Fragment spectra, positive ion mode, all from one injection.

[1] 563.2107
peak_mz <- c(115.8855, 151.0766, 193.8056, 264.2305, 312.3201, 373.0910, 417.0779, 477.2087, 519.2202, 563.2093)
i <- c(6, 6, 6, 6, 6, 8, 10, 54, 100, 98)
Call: Ion C26H36NaO12+, likely [M+Na]+ of C26H36O12; structure open. (p = 0.95). tR 5.7 min.
Fragment ions: m/z 151.0766 C9H11O2+ | m/z 373.0910 C17H18NaO8+ | m/z 477.2087 C23H34NaO9+ loss of C3H2O3 | m/z 519.2202 C25H36NaO10+ loss of CO2 | m/z 563.2093 precursor

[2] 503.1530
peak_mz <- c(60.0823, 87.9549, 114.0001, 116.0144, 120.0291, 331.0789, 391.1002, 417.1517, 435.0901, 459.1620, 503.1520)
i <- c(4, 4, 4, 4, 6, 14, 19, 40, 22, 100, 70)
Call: Ion C23H28NaO11+, likely [M+Na]+ of C23H28O11; structure open. (p = 0.97). tR 5.8 min.
Fragment ions: m/z 331.0789 C15H16NaO7+ | m/z 391.1002 C17H20NaO9+ | m/z 417.1517 C20H26NaO8+ loss of C3H2O3 | m/z 435.0901 C18H20NaO11+ loss of C5H8 | m/z 459.1620 C22H28NaO9+ loss of CO2 | m/z 503.1520 precursor

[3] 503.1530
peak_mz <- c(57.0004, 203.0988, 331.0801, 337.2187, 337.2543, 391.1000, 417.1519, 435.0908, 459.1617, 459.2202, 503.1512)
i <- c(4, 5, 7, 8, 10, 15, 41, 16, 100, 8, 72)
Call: Ion C23H28NaO11+, likely [M+Na]+ of C23H28O11; structure open. (p = 0.96). tR 5.8 min.
Fragment ions: m/z 331.0801 C15H16NaO7+ | m/z 391.1000 C17H20NaO9+ | m/z 417.1519 C20H26NaO8+ loss of C3H2O3 | m/z 435.0908 C18H20NaO11+ loss of C5H8 | m/z 459.1617 C22H28NaO9+ loss of CO2 | m/z 503.1512 precursor

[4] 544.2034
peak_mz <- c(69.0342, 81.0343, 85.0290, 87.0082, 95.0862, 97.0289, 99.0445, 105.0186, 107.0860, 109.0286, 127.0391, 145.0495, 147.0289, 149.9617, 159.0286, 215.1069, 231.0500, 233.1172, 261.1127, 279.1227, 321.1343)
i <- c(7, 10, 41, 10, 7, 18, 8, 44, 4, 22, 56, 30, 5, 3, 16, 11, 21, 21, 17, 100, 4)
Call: Ion C24H34NO13+, likely [M+NH4]+ of C24H30O13; structure open. (p = 0.99). tR 5.7 min.
Fragment ions: m/z 69.0342 C4H5O+ | m/z 81.0343 C5H5O+ | m/z 85.0290 C4H5O2+ | m/z 87.0082 C3H3O3+ | m/z 95.0862 C7H11+ | m/z 97.0289 C5H5O2+ | m/z 99.0445 C5H7O2+ | m/z 105.0186 C3H5O4+ | m/z 107.0860 C8H11+ | m/z 109.0286 C6H5O2+ | m/z 127.0391 C6H7O3+ | m/z 145.0495 C6H9O4+ | m/z 147.0289 C5H7O5+ | m/z 159.0286 C6H7O5+ | m/z 215.1069 C14H15O2+ | m/z 231.0500 C9H11O7+ | m/z 233.1172 C14H17O3+ | m/z 261.1127 C15H17O4+ | m/z 279.1227 C15H19O5+

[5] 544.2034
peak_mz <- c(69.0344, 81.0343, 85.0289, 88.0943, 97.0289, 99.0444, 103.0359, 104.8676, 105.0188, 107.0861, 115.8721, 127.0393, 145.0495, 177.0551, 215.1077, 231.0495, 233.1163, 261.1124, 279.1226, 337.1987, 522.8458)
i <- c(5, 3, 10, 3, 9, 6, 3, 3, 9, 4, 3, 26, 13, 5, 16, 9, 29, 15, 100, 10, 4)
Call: Ion C24H34NO13+, likely [M+NH4]+ of C24H30O13; structure open. (p = 0.97). tR 5.8 min.
Fragment ions: m/z 69.0344 C4H5O+ | m/z 85.0289 C4H5O2+ | m/z 97.0289 C5H5O2+ | m/z 99.0444 C5H7O2+ | m/z 105.0188 C3H5O4+ | m/z 127.0393 C6H7O3+ | m/z 145.0495 C6H9O4+ | m/z 177.0551 C10H9O3+ | m/z 215.1077 C14H15O2+ | m/z 231.0495 C9H11O7+ | m/z 261.1124 C15H17O4+ | m/z 279.1226 C15H19O5+

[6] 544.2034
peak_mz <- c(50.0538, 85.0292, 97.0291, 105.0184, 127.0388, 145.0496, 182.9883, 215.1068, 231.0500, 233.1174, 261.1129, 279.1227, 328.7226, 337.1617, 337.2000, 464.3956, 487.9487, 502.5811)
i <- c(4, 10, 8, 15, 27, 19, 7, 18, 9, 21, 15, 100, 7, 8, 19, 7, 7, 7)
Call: Ion C24H34NO13+, likely [M+NH4]+ of C24H30O13; structure open. (p = 0.95). tR 5.8 min.
Fragment ions: m/z 85.0292 C4H5O2+ | m/z 97.0291 C5H5O2+ | m/z 105.0184 C3H5O4+ | m/z 127.0388 C6H7O3+ | m/z 145.0496 C6H9O4+ | m/z 215.1068 C14H15O2+ | m/z 231.0500 C9H11O7+ | m/z 233.1174 C14H17O3+ | m/z 261.1129 C15H17O4+ | m/z 279.1227 C15H19O5+

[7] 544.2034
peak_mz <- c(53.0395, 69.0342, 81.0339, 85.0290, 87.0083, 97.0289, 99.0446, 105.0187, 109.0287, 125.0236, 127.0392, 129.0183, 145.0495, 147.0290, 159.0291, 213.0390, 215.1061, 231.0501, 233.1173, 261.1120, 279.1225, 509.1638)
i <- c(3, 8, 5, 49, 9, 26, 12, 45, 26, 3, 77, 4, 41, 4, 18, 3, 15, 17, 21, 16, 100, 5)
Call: Ion C24H34NO13+, likely [M+NH4]+ of C24H30O13; structure open. (p = 0.99). tR 5.7 min.
Fragment ions: m/z 69.0342 C4H5O+ | m/z 81.0339 C5H5O+ | m/z 85.0290 C4H5O2+ | m/z 87.0083 C3H3O3+ | m/z 97.0289 C5H5O2+ | m/z 99.0446 C5H7O2+ | m/z 105.0187 C3H5O4+ | m/z 109.0287 C6H5O2+ | m/z 127.0392 C6H7O3+ | m/z 129.0183 C5H5O4+ | m/z 145.0495 C6H9O4+ | m/z 159.0291 C6H7O5+ | m/z 215.1061 C14H15O2+ | m/z 231.0501 C9H11O7+ | m/z 233.1173 C14H17O3+ | m/z 261.1120 C15H17O4+ | m/z 279.1225 C15H19O5+

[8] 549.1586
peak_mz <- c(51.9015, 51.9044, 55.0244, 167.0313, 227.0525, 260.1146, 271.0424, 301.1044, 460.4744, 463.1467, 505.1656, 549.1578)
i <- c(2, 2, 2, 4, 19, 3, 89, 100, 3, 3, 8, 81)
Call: Ion C24H30NaO13+, likely [M+Na]+ of C24H30O13; structure open. (p = 0.99). tR 5.7 min.
Fragment ions: m/z 167.0313 C6H8NaO4+ | m/z 227.0525 C8H12NaO6+ | m/z 271.0424 C9H12NaO8+ | m/z 301.1044 C15H18NaO5+ | m/z 549.1578 precursor

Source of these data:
Organism or sample type: Pyrrosia lingua
MS platform: Orbitrap Fusion
Run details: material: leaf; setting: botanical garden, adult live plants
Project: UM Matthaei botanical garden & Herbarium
Tags: Plant peptides
Repository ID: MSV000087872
